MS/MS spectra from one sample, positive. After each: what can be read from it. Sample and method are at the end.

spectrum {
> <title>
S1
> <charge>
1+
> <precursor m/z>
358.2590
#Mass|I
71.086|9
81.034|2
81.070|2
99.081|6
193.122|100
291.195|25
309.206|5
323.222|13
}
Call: Best ion formula, uncertain: C19H36NO5+. Energy setting: 27.5.
Peak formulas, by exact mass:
323.222 = C19H31O4+ (loss of H2O + NH3)
309.206 = C18H29O4+ (loss of CH7NO)
291.195 = C18H27O3+ (loss of CH9NO2)
193.122 = C12H17O2+
99.081 = C6H11O+
71.086 = C5H11+

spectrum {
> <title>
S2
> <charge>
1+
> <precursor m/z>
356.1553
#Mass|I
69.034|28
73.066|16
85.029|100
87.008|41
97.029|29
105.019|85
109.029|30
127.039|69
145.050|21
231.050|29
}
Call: C13H26NO10+; most likely C13H22O10 as [M+NH4]+. No structure assigned. Energy setting: 27.5.
Peak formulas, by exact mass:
145.050 = C6H9O4+
127.039 = C6H7O3+
109.029 = C6H5O2+
105.019 = C3H5O4+
97.029 = C5H5O2+
87.008 = C3H3O3+
85.029 = C4H5O2+
73.066 = C4H9O+
69.034 = C4H5O+

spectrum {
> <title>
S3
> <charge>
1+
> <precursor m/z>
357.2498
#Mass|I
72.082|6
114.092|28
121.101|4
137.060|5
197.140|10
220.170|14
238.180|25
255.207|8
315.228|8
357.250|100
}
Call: C17H33N4O4+; most likely C17H32N4O4 as [M+H]+. No structure assigned. Energy setting: 27.5.
Peak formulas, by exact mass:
357.250 = C17H33N4O4+ precursor
315.228 = C16H31N2O4+ (loss of CH2N2)
255.207 = C14H27N2O2+
238.180 = C14H24NO2+
220.170 = C14H22NO+
197.140 = C9H17N4O+
137.060 = C8H9O2+
121.101 = C9H13+
114.092 = C6H12NO+
72.082 = C4H10N+

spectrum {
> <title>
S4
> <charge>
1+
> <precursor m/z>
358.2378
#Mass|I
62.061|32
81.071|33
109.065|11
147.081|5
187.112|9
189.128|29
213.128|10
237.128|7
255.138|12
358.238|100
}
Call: The ion is C22H32NO3+. Energy setting: 27.5.
Peak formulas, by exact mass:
358.238 = C22H32NO3+ precursor
255.138 = C17H19O2+
213.128 = C15H17O+
189.128 = C13H17O+
187.112 = C13H15O+
147.081 = C10H11O+
109.065 = C7H9O+
81.071 = C6H9+
62.061 = C2H8NO+

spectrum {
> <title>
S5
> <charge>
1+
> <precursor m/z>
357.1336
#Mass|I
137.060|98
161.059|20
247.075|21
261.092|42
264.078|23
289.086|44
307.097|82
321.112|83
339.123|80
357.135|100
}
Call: The ion is C20H21O6+. Energy setting: 27.5.
Peak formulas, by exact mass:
357.135 = C20H21O6+ precursor
339.123 = C20H19O5+ (loss of H2O)
321.112 = C20H17O4+ (loss of 2 H2O)
307.097 = C19H15O4+ (loss of CH6O2)
289.086 = C19H13O3+ (loss of CH8O3)
264.078 = C17H12O3+•
261.092 = C18H13O2+ (loss of C2H8O4)
247.075 = C17H11O2+
161.059 = C10H9O2+
137.060 = C8H9O2+

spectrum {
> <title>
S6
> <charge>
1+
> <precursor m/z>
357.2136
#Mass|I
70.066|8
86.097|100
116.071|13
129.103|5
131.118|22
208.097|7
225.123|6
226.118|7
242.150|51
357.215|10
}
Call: C16H29N4O5+; most likely C16H28N4O5 as [M+H]+. No structure assigned. Energy setting: 27.5.
Candidates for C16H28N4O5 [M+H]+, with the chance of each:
Ile-Gln-Pro, CCC(C)C(N)C(=O)NC(CCC(N)=O)C(=O)N1CCCC1C(=O)O (29%)
Leu-Gln-Pro, CC(C)CC(N)C(=O)NC(CCC(N)=O)C(=O)N1CCCC1C(=O)O (6%)
none of these (65%)
Peak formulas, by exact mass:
357.215 = C16H29N4O5+ precursor
242.150 = C11H20N3O3+
226.118 = C10H16N3O3+
225.123 = C11H17N2O3+
208.097 = C11H14NO3+
131.118 = C6H15N2O+
129.103 = C6H13N2O+
116.071 = C5H10NO2+
86.097 = C5H12N+
70.066 = C4H8N+

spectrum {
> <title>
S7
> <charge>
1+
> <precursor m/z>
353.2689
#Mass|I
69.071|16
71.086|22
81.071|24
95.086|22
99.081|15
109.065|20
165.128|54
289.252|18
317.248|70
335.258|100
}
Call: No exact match. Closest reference: FA 18:2;O3 ([M+H-H2O]+ 311.2217), shifted by +42.0470 (+C3H6). That gives C21H37O4+. Treat the relationship as a lead only. Energy setting: 27.5.
Peak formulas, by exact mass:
335.258 = C21H35O3+ (loss of H2O)
317.248 = C21H33O2+ (loss of 2 H2O)
165.128 = C11H17O+
109.065 = C7H9O+
95.086 = C7H11+
81.071 = C6H9+
69.071 = C5H9+

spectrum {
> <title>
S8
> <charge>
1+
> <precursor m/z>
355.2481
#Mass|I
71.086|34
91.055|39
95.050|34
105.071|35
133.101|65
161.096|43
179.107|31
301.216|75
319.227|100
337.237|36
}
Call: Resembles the [M+H-H2O]+ spectrum of FA 18:2;O3 (m/z 311.2217); the precursor differs by +C2H4O. Ion formula C20H35O5+. The link is tentative. Energy setting: 27.5.
Peak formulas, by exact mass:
337.237 = C20H33O4+ (loss of H2O)
319.227 = C20H31O3+ (loss of 2 H2O)
301.216 = C20H29O2+ (loss of 3 H2O)
179.107 = C11H15O2+
161.096 = C11H13O+
133.101 = C10H13+
105.071 = C8H9+
95.050 = C6H7O+
91.055 = C7H7+

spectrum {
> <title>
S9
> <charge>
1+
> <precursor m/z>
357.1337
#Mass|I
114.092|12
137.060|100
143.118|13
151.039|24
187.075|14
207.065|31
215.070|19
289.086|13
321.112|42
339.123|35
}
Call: The ion is C20H21O6+. Energy setting: 27.5.
Peak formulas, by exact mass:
339.123 = C20H19O5+ (loss of H2O)
321.112 = C20H17O4+ (loss of 2 H2O)
289.086 = C19H13O3+ (loss of CH8O3)
215.070 = C13H11O3+
207.065 = C11H11O4+
187.075 = C12H11O2+
151.039 = C8H7O3+
137.060 = C8H9O2+

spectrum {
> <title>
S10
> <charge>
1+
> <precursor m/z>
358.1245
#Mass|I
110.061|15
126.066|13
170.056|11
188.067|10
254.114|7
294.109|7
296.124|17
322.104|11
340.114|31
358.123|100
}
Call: C14H20N3O8+; most likely C14H19N3O8 as [M+H]+. No structure assigned. Energy setting: 27.5.
Peak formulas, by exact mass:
358.123 = C14H20N3O8+ precursor
340.114 = C14H18N3O7+ (loss of H2O)
322.104 = C14H16N3O6+ (loss of 2 H2O)
296.124 = C13H18N3O5+ (loss of CH2O3)
294.109 = C13H16N3O5+ (loss of CH2O2 + H2O)
254.114 = C11H16N3O4+
188.067 = C6H10N3O4+
170.056 = C6H8N3O3+
126.066 = C5H8N3O+
110.061 = C6H8NO+

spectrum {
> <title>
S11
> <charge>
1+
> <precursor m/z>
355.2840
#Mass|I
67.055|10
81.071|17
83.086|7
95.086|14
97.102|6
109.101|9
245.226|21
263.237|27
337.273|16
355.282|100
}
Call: C21H38O4, [M+H]+: MG 18:2 or an isomer (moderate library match). Energy setting: 27.5.
Peak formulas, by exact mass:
355.282 = C21H39O4+ precursor
337.273 = C21H37O3+ (loss of H2O)
263.237 = C18H31O+ (loss of C3H8O3)
245.226 = C18H29+
109.101 = C8H13+
97.102 = C7H13+
95.086 = C7H11+
83.086 = C6H11+
81.071 = C6H9+

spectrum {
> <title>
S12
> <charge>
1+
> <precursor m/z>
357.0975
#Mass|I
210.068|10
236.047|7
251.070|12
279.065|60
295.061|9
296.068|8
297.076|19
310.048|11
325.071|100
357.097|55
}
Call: C19H17O7+; most likely C19H16O7 as [M+H]+. No structure assigned. Energy setting: 27.5.
Peak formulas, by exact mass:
357.097 = C19H17O7+ precursor
325.071 = C18H13O6+ (loss of CH4O)
310.048 = C17H10O6+•
297.076 = C17H13O5+ (loss of C2H4O2)
295.061 = C17H11O5+ (loss of C2H6O2)
279.065 = C17H11O4+ (loss of C2H6O3)
251.070 = C16H11O3+

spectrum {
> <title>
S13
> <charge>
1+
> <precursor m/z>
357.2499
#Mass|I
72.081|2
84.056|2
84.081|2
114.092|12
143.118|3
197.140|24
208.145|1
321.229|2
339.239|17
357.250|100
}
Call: C17H33N4O4+; most likely C17H32N4O4 as [M+H]+. No structure assigned. Energy setting: 27.5.
Peak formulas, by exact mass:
357.250 = C17H33N4O4+ precursor
339.239 = C17H31N4O3+ (loss of H2O)
321.229 = C17H29N4O2+ (loss of 2 H2O)
197.140 = C9H17N4O+
143.118 = C7H15N2O+
114.092 = C6H12NO+
84.081 = C5H10N+
84.056 = C3H6N3+
72.081 = C4H10N+

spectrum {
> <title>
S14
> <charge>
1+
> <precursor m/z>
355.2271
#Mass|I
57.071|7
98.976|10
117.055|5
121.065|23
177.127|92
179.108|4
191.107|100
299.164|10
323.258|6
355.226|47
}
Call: The ion is C23H31O3+. Energy setting: 27.5.
Peak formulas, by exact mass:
355.226 = C23H31O3+ precursor
299.164 = C19H23O3+ (loss of C4H8)
191.107 = C12H15O2+
177.127 = C12H17O+
121.065 = C8H9O+
117.055 = C5H9O3+
57.071 = C4H9+

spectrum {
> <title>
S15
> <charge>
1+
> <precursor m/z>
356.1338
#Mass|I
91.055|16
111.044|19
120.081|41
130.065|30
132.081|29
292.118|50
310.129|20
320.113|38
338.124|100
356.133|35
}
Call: C16H22NO8+; most likely C16H21NO8 as [M+H]+. No structure assigned. Energy setting: 27.5.
Candidates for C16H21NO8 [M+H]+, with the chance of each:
COC1C(C(=O)NC(Cc2ccccc2)C(=O)O)OC(O)C(O)C1O (in silico) (10%)
COC1C(O)OC(C(=O)NC(Cc2ccccc2)C(=O)O)C(O)C1O (in silico) (3%)
none of these (87%)
Peak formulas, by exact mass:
356.133 = C16H22NO8+ precursor
338.124 = C16H20NO7+ (loss of H2O)
320.113 = C16H18NO6+ (loss of 2 H2O)
310.129 = C15H20NO6+ (loss of CH2O2)
292.118 = C15H18NO5+ (loss of CH2O2 + H2O)
132.081 = C9H10N+
130.065 = C9H8N+
120.081 = C8H10N+
111.044 = C6H7O2+
91.055 = C7H7+

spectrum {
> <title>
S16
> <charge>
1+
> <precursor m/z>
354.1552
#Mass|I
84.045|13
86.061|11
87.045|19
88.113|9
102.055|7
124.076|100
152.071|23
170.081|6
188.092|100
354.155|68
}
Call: Best ion formula, uncertain: C17H24NO7+. Energy setting: 27.5.
Peak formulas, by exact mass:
354.155 = C17H24NO7+ precursor
188.092 = C8H14NO4+
170.081 = C8H12NO3+
152.071 = C8H10NO2+
124.076 = C7H10NO+
102.055 = C4H8NO2+
88.113 = C5H14N+
87.045 = C4H7O2+
86.061 = C4H8NO+
84.045 = C4H6NO+

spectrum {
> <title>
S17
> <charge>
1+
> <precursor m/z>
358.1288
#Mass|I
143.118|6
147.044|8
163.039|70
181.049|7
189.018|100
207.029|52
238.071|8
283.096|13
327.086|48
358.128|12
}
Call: Best ion formula, uncertain: C19H20NO6+. Energy setting: 27.5.
Peak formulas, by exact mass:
358.128 = C19H20NO6+ precursor
327.086 = C18H15O6+ (loss of CH5N)
283.096 = C17H15O4+ (loss of C2H5NO2)
238.071 = C11H12NO5+
207.029 = C10H7O5+
181.049 = C9H9O4+
163.039 = C9H7O3+
147.044 = C9H7O2+

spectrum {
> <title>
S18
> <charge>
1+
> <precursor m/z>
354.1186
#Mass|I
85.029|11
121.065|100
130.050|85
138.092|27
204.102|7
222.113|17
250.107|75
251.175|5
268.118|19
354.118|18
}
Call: Best ion formula, uncertain: C16H20NO8+. Energy setting: 27.5.
Peak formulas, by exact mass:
354.118 = C16H20NO8+ precursor
268.118 = C13H18NO5+ (loss of C3H2O3)
250.107 = C13H16NO4+
222.113 = C12H16NO3+
204.102 = C12H14NO2+
138.092 = C8H12NO+
130.050 = C5H8NO3+
121.065 = C8H9O+
85.029 = C4H5O2+

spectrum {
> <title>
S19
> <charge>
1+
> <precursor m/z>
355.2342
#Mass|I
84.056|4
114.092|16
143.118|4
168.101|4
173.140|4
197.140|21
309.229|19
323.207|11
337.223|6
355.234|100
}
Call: C17H31N4O4+; most likely C17H30N4O4 as [M+H]+. No structure assigned. Energy setting: 27.5.
Candidates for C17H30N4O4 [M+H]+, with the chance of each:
CC(=O)NCCCCN1CC(C(CCC=C(C)CO)C(=O)O)N=C1N (in silico) (22%)
none of these (78%)
Peak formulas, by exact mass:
355.234 = C17H31N4O4+ precursor
323.207 = C16H27N4O3+ (loss of CH4O)
309.229 = C16H29N4O2+ (loss of CH2O2)
197.140 = C9H17N4O+
173.140 = C7H17N4O+
143.118 = C7H15N2O+
114.092 = C6H12NO+
84.056 = C3H6N3+

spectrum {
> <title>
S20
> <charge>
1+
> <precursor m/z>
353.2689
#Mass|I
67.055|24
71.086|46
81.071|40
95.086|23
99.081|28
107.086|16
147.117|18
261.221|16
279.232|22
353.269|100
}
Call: The ion is C21H37O4+. Energy setting: 27.5.
Peak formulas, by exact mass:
353.269 = C21H37O4+ precursor
279.232 = C18H31O2+ (loss of C3H6O2)
261.221 = C18H29O+ (loss of C3H8O3)
147.117 = C11H15+
107.086 = C8H11+
99.081 = C6H11O+
95.086 = C7H11+
81.071 = C6H9+
71.086 = C5H11+
67.055 = C5H7+

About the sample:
Species named by the depositors: Selaginella moellendorffii
MS platform: Q Exactive
Title: Reference metabolome of Selaginella moellendorffii, several tissues, redundant spectra removed
